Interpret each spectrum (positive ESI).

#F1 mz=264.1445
88.0415 7
118.0467 5
128.1027 5
132.0660 11 C5H10NO3+
132.1057 6
149.0616 6
150.0493 4
164.9526 6
172.9536 5
182.1169 8 C10H16NO2+ loss of CH6O4
200.1275 100 C10H18NO3+ loss of CH2O2 + H2O
201.1338 12
205.1716 5
210.1101 9
218.1386 14 C10H20NO4+ loss of CH2O2
218.8289 5
222.9340 6
228.1203 12
228.9500 6
238.9322 6
246.1331 86 C11H20NO5+ loss of H2O
247.1429 10
249.0933 6
249.1672 4
251.9743 5
253.0224 10
257.0552 7
264.1407 15
ID: Ion C11H22NO6+, likely [M+H]+ of C11H21NO6; structure open. Estimated probability 0.93. tR 31 s.
Chance of each structure for C11H21NO6 [M+H]+: CC(C)CC(NCC(=O)C(O)C(O)CO)C(=O)O: 0.19 | CC(C)CC(NCC1(O)OCC(O)C1O)C(=O)O (in silico): 0.11 | CCC(C)C(NCC(=O)C(O)C(O)CO)C(=O)O: 0.04 | not listed: 0.66

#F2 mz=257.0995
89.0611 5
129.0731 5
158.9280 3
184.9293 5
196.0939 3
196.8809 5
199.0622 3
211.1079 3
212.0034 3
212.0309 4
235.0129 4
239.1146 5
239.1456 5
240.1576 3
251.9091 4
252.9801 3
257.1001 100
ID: Unknown. tR 129 s.

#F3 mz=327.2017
87.0437 3
89.0596 95 C4H9O2+
90.0626 3
107.0709 2
133.0861 100
134.0894 6
135.0997 1
151.0979 1
177.1126 43 C8H17O4+
178.1148 4
195.1268 1
221.1385 9 C10H21O5+
222.1420 1
239.1494 8 C10H23O6+ loss of C4H8O2
240.1525 1
283.1756 7 C12H27O7+ loss of C2H4O
309.1953 1
327.2010 94 precursor
ID: Composition C14H31O8+; not identified further. Estimated probability 1.00. tR 141 s.

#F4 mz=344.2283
89.0597 38 C4H9O2+ (*CCOCCO)
90.0625 2
133.0862 35
134.0895 3
177.1126 16 C8H17O4+ (*CCOCCOCCOCCO)
183.0788 2
221.1399 4
239.1484 2
283.1755 3
327.2014 100 C14H31O8+ loss of NH3
328.2043 16
329.2113 2
344.2276 8 precursor
ID: C14H30O8, seen as [M+NH4]+; assigned to heptaethylene glycol, OCCOCCOCCOCCOCCOCCOCCO. Likely class: Organooxygen compounds. Estimated probability 0.97. tR 141 s.
Chance of each structure for C14H30O8 [M+NH4]+: heptaethylene glycol, OCCOCCOCCOCCOCCOCCOCCO: 0.97 | not listed: 0.03

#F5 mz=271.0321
92.0493 12 C6H6N+ (*c1ccc(N)cc1)
108.0445 14 C6H6NO+
116.0272 4 C3H6N3S+
156.0115 100 C6H6NO2S+ (*S(=O)(=O)c1ccc(N)cc1)
157.0146 6
158.0068 2
271.0316 50 precursor
ID: Neutral formula C9H10N4O2S2 ([M+H]+); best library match sulfamethizole, SMILES Cc1nnc(NS(=O)(=O)c2ccc(N)cc2)s1. tR 152 s.

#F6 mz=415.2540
87.0441 3 C4H7O2+
89.0598 95 C4H9O2+ (*CCOCCO)
90.0630 4
91.0758 1 C4H11O2+ (*CCOCCO)
107.0686 2
117.0911 1
131.0701 2 C6H11O3+
133.0860 97
134.0894 7
175.0963 3 C8H15O4+
177.1132 53 C8H17O4+ (*CCOCCOCCOCCO)
178.1152 5
179.1281 2
195.1264 1
221.1386 19 C10H21O5+ (*CCOCCOCCOCCOCCO)
222.1403 2
239.1496 3 C10H23O6+ (*OCCOCCOCCOCCOCCO)
265.1622 6
283.1759 5 C12H27O7+ (*OCCOCCOCCOCCOCCOCCO)
309.1901 3 C14H29O7+ (*CCOCCOCCOCCOCCOCCOCCO)
327.2018 7 C14H31O8+ (*OCCOCCOCCOCCOCCOCCOCCO)
353.2158 2 C16H33O8+ (*CCOCCOCCOCCOCCOCCOCCOCCO)
371.2291 9 C16H35O9+ loss of C2H4O
372.2283 2
397.2394 2
415.2545 100 precursor
ID: C18H38O10, seen as [M+H]+. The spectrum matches Nonaethylene glycol, OCCOCCOCCOCCOCCOCCOCCOCCOCCO (MSI level 2). tR 159 s.

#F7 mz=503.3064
87.0436 4 C4H7O2+
89.0597 73 C4H9O2+ (*CCOCCO)
90.0633 3
117.0913 1 C6H13O2+
131.0703 6 C6H11O3+
133.0859 94
134.0897 6
135.0998 1
175.0976 5 C8H15O4+
177.1125 60 C8H17O4+ (*CCOCCOCCOCCO)
178.1151 6
219.1232 2
221.1391 18 C10H21O5+ (*CCOCCOCCOCCOCCO)
222.1411 2
239.1494 2 C10H23O6+ (*OCCOCCOCCOCCOCCO)
265.1649 10 C12H25O6+ (*CCOCCOCCOCCOCCOCCO)
266.1705 2
283.1744 3 C12H27O7+ (*OCCOCCOCCOCCOCCOCCO)
309.1898 7
327.2021 3 C14H31O8+ (*OCCOCCOCCOCCOCCOCCOCCO)
353.2184 4
371.2268 3
397.2432 2
415.2534 6
459.2803 7 C20H43O11+ loss of C2H4O
460.2836 2
485.2954 2
503.3058 100 precursor
ID: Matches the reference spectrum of undecaethylene glycol. Formula C22H46O12, ion [M+H]+, structure OCCOCCOCCOCCOCCOCCOCCOCCOCCOCCOCCO. No standard was run, so an isomer is possible. tR 169 s.

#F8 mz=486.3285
89.0605 9 C4H9O2+
102.0668 5
117.0897 3
133.0862 19
135.0890 5
136.0650 4
143.1061 100 C8H15O2+
144.1081 10
155.0927 3
169.1269 4
171.0655 3
177.1095 6
185.1301 4
187.1337 3
275.1791 3
319.2186 6
327.1380 4
363.1248 4
426.1598 6
429.2550 5
448.1171 3
452.2865 4
467.8084 4
469.3018 22 C22H45O10+ loss of NH3
470.3098 8
483.3029 3
484.7830 4
486.3320 34 precursor
ID: Ion C22H48NO10+, likely [M+NH4]+ of C22H44O10; structure open. Estimated probability 0.94. tR 256 s.
Chance of each structure for C22H44O10 [M+NH4]+: CCCCCC(=O)OCCOCCOCCOCCOCCOCCOCCOCCO: 0.45 | not listed: 0.55

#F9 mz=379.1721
79.0561 8
92.9465 4
93.0676 7
105.0703 4 C8H9+
109.0970 4
121.0668 4
121.1010 40 C9H13+
129.0750 4
138.9837 4
144.0959 4
157.0994 5
157.9738 4
163.0756 5 C10H11O2+
177.1283 29 C12H17O+
178.1288 7
179.1435 4 C12H19O+
181.1242 12
196.1159 5
199.1275 4
237.1479 21
238.1508 5
259.1301 4 C14H20NaO3+
301.1647 36 C15H25O6+ loss of C3H3NaO
319.1541 27 C18H23O5+ loss of H5NaO2
320.1573 8
321.1703 8 C18H25O5+ loss of H3NaO2
323.1454 4 C15H24NaO6+ loss of C3H4O
379.1739 100 precursor
ID: Ion C18H28NaO7+, likely [M+Na]+ of C18H28O7; structure open. Estimated probability 0.93. tR 276 s.

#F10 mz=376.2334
81.0689 7
97.1012 7 C7H13+
105.0700 11 C8H9+
109.0999 7
121.1018 49 C9H13+
123.1160 8 C9H15+
125.0982 16
126.1004 9
133.0999 9
149.0993 7
151.1064 9
161.1331 21 C12H17+
162.1283 9 C11H16N+
176.1228 8
178.1270 7
179.1437 26 C12H19O+
180.1518 9
197.1579 7
237.1186 7
239.1631 70 C14H23O3+
240.1752 11 C17H22N+
285.0046 7
299.1852 100 C16H27O5+ loss of C2H7NO2
300.1869 8
301.1695 17
356.2817 8
364.3813 8
374.2065 8
ID: Ion C18H34NO7+, likely [M+NH4]+ of C18H30O7; structure open. Estimated probability 0.92. tR 279 s.

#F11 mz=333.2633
81.0698 10 C6H9+
95.0851 15 C7H11+
97.0999 6
109.1029 7
111.1168 6 C8H15+
113.0948 11
119.0898 7
121.1022 15 C9H13+
123.1181 10
127.1105 10
133.1075 7
135.1171 13 C10H15+
137.1334 7 C10H17+
149.1348 7
153.1343 6
159.1162 7 C12H15+
165.1292 8
182.1583 5
195.1412 6
201.1579 4
203.1263 9
223.1227 4
223.1769 4
261.2276 6
279.2323 100 C18H31O2+ loss of 3 H2O
280.2391 10
297.2464 23
331.2114 6
ID: Ion C18H37O5+, likely [M+H]+ of C18H36O5; structure open. Estimated probability 0.94. tR 285 s.
Chance of each structure for C18H36O5 [M+H]+: 10,11,12-trihydroxyoctadecanoic acid, CCCCCCC(O)C(O)C(O)CCCCCCCCC(=O)O: 0.09 | 9,11,12-trihydroxyoctadecanoic acid, CCCCCCC(O)C(O)CC(O)CCCCCCCC(=O)O: 0.04 | 9,10,12-trihydroxyoctadecanoic acid, CCCCCCC(O)CC(O)C(O)CCCCCCCC(=O)O: 0.04 | Isophloionolic acid, O=C(O)CCCCCCCC(O)C(O)CCCCCCCCO: 0.03 | not listed: 0.80

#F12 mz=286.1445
84.0842 1
112.0739 1
113.0617 1
115.0549 11 C9H7+
116.0593 1
135.0446 11 C8H7O2+
136.0463 1
138.0923 1
143.0492 8 C10H7O+
144.0507 1
150.0937 1
151.1002 2
158.0693 1
159.0416 1
171.0167 1
171.0449 10 C11H7O2+
172.0487 1
173.0647 1
174.0599 1
185.0975 1
201.0551 60 C12H9O3+ (*C(=O)C=CC=Cc1ccc2c(c1)OCO2)
202.0597 10
204.0589 1
259.1475 1
286.1443 100 precursor
ID: C17H19NO3, seen as [M+H]+. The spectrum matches Piperine, O=C(C=CC=Cc1ccc2c(c1)OCO2)N1CCCCC1 (MSI level 2). tR 298 s.

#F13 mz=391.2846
107.0842 12
119.0803 5
145.1027 17
146.1013 5
149.1325 8 C11H17+
183.1178 4
199.1495 13 C15H19+
201.1651 10 C15H21+
210.1432 4
213.1623 13
215.1811 7
227.1453 5
227.1789 9 C17H23+
241.1632 5
247.1691 5 C16H23O2+
261.1843 7 C17H25O2+
309.2587 41 C23H33+ loss of CH6O4
310.2565 11
313.2053 6
319.2484 5
327.2690 5 C23H35O+ loss of CH2O2 + H2O
337.2545 21 C24H33O+ loss of 3 H2O
355.2640 86 C24H35O2+ loss of 2 H2O
356.2669 22
373.2747 100 C24H37O3+ loss of H2O
374.2789 17
375.2749 7
391.2829 24 precursor
ID: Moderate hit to 12-Ketolithocholic acid, CC(CCC(=O)O)C1CCC2C3CCC4CC(O)CCC4(C)C3CC(=O)C12C; C24H38O4 as [M+H]+. The formula is firmer than the structure. tR 306 s.

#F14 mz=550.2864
117.0701 10 C9H9+
119.0839 9
129.0685 9
130.0778 8
131.0842 27
143.0876 10
157.1026 14
171.1392 8 C10H19O2+
173.1323 100 C13H17+
189.1258 8
231.1705 16
233.1539 24 C15H21O2+
234.1620 13 C15H22O2+•
251.1685 8
291.1740 9 C21H23O+
313.1769 23
351.2032 10 C16H31O8+
373.1955 16
411.2385 38 C22H35O7+
433.2205 16 C24H33O7+
471.2614 20 C24H39O9+ loss of CH5NO3
473.2379 36 C23H37O10+ loss of C2H7NO2
474.2417 8
493.2423 39
495.2166 12
547.3506 25
548.3179 15
548.3439 15
ID: Composition C25H44NO12+; not identified further. Estimated probability 0.90. tR 306 s.

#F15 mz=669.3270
103.0406 5
124.0758 4 C7H10NO+
135.0809 4
148.1259 5
175.1351 4 C7H16FN4+
189.1131 4
190.1665 4 C7H20N5O+
203.0325 4
287.1777 8 C14H24FN2O3+
322.1441 4
323.2609 4
325.2644 5
337.1093 5
337.1619 6
355.1865 4
357.1469 100
358.1497 22
359.1484 6
375.1685 4
432.1844 4
461.2302 5
489.3367 5
497.1975 5 C29H26FN4O3+
568.6592 5
592.3856 4
614.0718 6
645.4109 6
647.2899 4
ID: Best formula C36H41FN8O4 as [M+H]+; not identified further. tR 313 s.

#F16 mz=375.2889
81.0700 7 C6H9+
93.0740 5
109.1023 5 C8H13+
119.0868 13
121.1013 7 C9H13+
122.0746 6
125.0998 7
133.1014 15
170.1133 5
181.1246 9
183.1184 5
195.1384 10 C12H19O2+
199.1515 8
215.1849 5
227.1873 5
247.1670 5
257.0452 5
275.2047 8
276.2112 6
278.1981 5
279.2237 5
313.2094 7
335.1661 5
355.2619 26
356.2641 7
357.2773 100 C24H37O2+ loss of H2O
358.2848 15 C24H38O2+•
375.2841 10
ID: Composition C24H39O3+; not identified further. Estimated probability 1.00. tR 323 s.

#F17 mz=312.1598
83.0847 5 C6H11+
85.0952 6
87.0404 5
99.0770 5
112.0737 18
113.0623 6
115.0564 8
117.0681 5
131.0494 11 C9H7O+
141.0706 49 C11H9+
149.0614 8
155.0893 5
161.0641 9
161.1301 6
162.0761 5
165.1087 5
169.0650 100 C12H9O+
184.0768 6 C12H10NO+
185.0211 4
185.0486 4
189.1187 6
190.1286 5
199.0749 11 C13H11O2+
227.0730 68
228.0784 13
241.0897 5
295.2242 7
312.1595 63 precursor
ID: Composition C19H22NO3+; not identified further. Likely class: Benzodioxoles. Estimated probability 1.00. tR 325 s.

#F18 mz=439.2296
79.0549 2 C6H7+
93.0708 2 C7H9+
95.0866 1 C7H11+
99.1168 1 C7H15+
107.0859 3 C8H11+
121.1067 1
133.0995 2
135.1167 2 C10H15+
136.1186 1
141.0920 1
151.0998 1
164.9280 1
177.1637 5 C13H21+
259.1657 2 C15H24NaO2+
260.1731 1
297.2168 1
319.1913 7 C19H27O4+
334.2789 1
359.0004 1
377.2371 1
379.2110 17
380.2150 4
420.4351 1
422.3444 1
423.3266 4
437.1736 1
437.2451 8
439.2309 100 precursor
ID: Ion C21H36NaO8+, likely [M+Na]+ of C21H36O8; structure open. Estimated probability 0.94. tR 343 s.

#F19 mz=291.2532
85.1009 31 C6H13+
89.0594 66
107.0855 9 C8H11+
116.9883 6
121.0995 4
130.1408 6
133.0866 14
141.1635 5 C10H21+
151.0972 100 C6H15O4+
152.1001 9
153.0997 8
255.1649 4
259.1508 8
265.9755 5
275.1955 5
ID: Ion C16H35O4+, likely [M+H]+ of C16H34O4; structure open. Estimated probability 0.94. tR 351 s.
Chance of each structure for C16H34O4 [M+H]+: 2-[2-(2-decoxyethoxy)ethoxy]ethanol, CCCCCCCCCCOCCOCCOCCO: 0.30 | 2-[2-[2-(8-methylnonoxy)ethoxy]ethoxy]ethanol, CC(C)CCCCCCCOCCOCCOCCO: 0.16 | 2-[2-[2-(7-methylnonoxy)ethoxy]ethoxy]ethanol, CCC(C)CCCCCCOCCOCCOCCO: 0.06 | 2-[2-[2-(3-methylnonoxy)ethoxy]ethoxy]ethanol, CCCCCCC(C)CCOCCOCCOCCO: 0.06 | not listed: 0.42

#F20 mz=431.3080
106.0494 48 C3H8NO3+
118.0856 7 C5H12NO2+
122.1021 4
123.1185 5
129.0885 4
135.1147 7
145.0612 35 C5H9N2O3+
146.0632 5
163.0723 23 C5H11N2O4+
177.1652 7
251.2365 22 C17H31O+
252.2406 4
252.2735 4
264.2542 5
280.2630 16 C18H34NO+
281.2697 5
299.2724 4
308.2581 5 C19H34NO2+
326.2692 100 C19H36NO3+
327.2729 21
355.2444 7
390.2312 4
395.2980 4
413.3020 73 C22H41N2O5+ loss of H2O
414.3034 9
415.3140 4
429.2407 5
429.2811 29
ID: Ion C22H43N2O6+, likely [M+H]+ of C22H42N2O6; structure open. Estimated probability 0.95. tR 357 s.
Chance of each structure for C22H42N2O6 [M+H]+: N-3-hydroxy-13-methyl-hexadecanoyl glycyl-serine, CC(C)CCCCCCCCCCCC(O)CC(=O)NCC(=O)NC(CO)C(=O)O: 0.46 | CCCCCCCCCCCCCCC(O)CC(=O)NCC(=O)NC(CO)C(=O)O (in silico): 0.04 | not listed: 0.50

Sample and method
Species: Homo sapiens
MS platform: maXis impact HD
Extract: 90% ethanol-water
Material: stool (fecal swab)
Method: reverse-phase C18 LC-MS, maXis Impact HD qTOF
Study: American Gut Phase 1 - Metabolomics
Keywords: human, stool, fecal, metabolome
